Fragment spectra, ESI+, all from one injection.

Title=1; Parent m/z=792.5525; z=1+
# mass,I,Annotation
125.002,1,
146.984,11,
184.074,100,
185.079,6,
186.077,2,
597.481,5,
598.487,2,
599.498,2,
621.486,7,
622.490,3,
647.505,1,
721.472,7,C41H70O8P+ loss of C4H9N
722.477,3,
745.478,7,
746.480,3,
747.503,1,
758.558,2,
771.482,1,
780.425,1,
780.548,13,
781.555,7,
782.561,5,
783.577,1,
788.617,3,
789.630,2,
790.622,3,
792.562,2,C45H79NO8P+ precursor
Call: Best ion formula, uncertain: C45H79NO8P+. Elutes at 7.5 min.

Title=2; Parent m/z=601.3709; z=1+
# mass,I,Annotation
95.090,2,
109.103,3,
157.016,3,
159.117,2,
161.135,2,
173.136,2,
175.149,3,
181.013,5,C8H5O5+
187.152,2,
199.023,65,
199.149,3,
200.022,4,
201.022,3,
203.183,2,
213.169,3,
215.179,3,
217.031,100,C6H10NaO7+
218.034,8,
219.216,2,
227.165,2,
241.197,2,
255.195,2,
287.267,2,
325.284,2,
345.232,2,
347.211,2,
347.248,2,
349.275,3,
351.296,2,
367.255,3,
367.279,3,
367.333,21,
368.335,8,
385.345,6,
386.345,3,
443.355,2,
Call: Ion C33H54NaO8+, likely [M+Na]+ of C33H54O8; structure open. Likely class: Steroids and steroid derivatives. Estimated probability 0.90. Elutes at 6.6 min.

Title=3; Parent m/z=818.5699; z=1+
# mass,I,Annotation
125.004,3,
146.983,22,
164.993,1,
184.074,100,
185.078,7,
186.077,1,
327.285,2,
489.241,2,
613.514,4,
614.520,2,
623.498,2,
624.511,1,
635.497,22,
636.503,7,
637.512,3,
647.484,1,
759.494,9,C42H73NaO8P+ loss of C3H9N
760.497,5,
761.500,1,
806.570,1,
818.569,9,C45H82NNaO8P+ precursor
Call: Ion formula C45H82NNaO8P+; adduct and structure open. Likely class: Glycerophospholipids. Estimated probability 0.94. Elutes at 8.3 min.

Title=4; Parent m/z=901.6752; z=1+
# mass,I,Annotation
126.057,2,
148.122,5,
149.127,3,
157.088,18,
158.094,3,
159.116,5,C12H15+
177.162,3,
184.074,5,
187.145,3,
188.061,2,
189.165,3,
201.159,5,
203.165,3,
203.186,3,
207.134,2,
215.175,6,
243.214,4,
247.161,3,
257.224,5,C19H29+
305.216,3,
333.247,3,
341.260,5,
341.285,5,C24H37O+
342.288,3,
365.282,2,
379.295,4,
397.216,3,
397.313,24,C27H41O2+
398.312,5,
415.319,100,C27H43O3+
416.264,3,
416.324,39,
417.325,3,
433.325,3,
544.253,4,
545.294,2,
Call: Best ion formula, uncertain: C54H93O10+. Likely class: Steroids and steroid derivatives. Estimated probability 0.77. Elutes at 5.6 min.
Candidates for C27H46O5 [2M+H]+, with the chance of each: 3alpha,7alpha,24-trihydroxy-5beta-cholestan-26-oic acid, CC(CCC(O)C(C)C(=O)O)C1CCC2C3C(O)CC4CC(O)CCC4(C)C3CCC12C 0.21; CC(CCC(O)C(C)C(=O)O)C1CCC2C3CC(O)C4CC(O)CCC4(C)C3CCC12C 0.06; 3alpha,12alpha,24R-Trihydroxy-5beta-cholestan-26-oic acid, CC(CCC(O)C(C)C(=O)O)C1CCC2C3CCC4CC(O)CCC4(C)C3CC(O)C12C 0.06; something else 0.67

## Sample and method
Source given for the study: animalia
Acquired on: maXis
Preparation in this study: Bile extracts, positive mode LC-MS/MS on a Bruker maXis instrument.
Method: positive mode LC-MS/MS, maXis
Material: bile
Dataset: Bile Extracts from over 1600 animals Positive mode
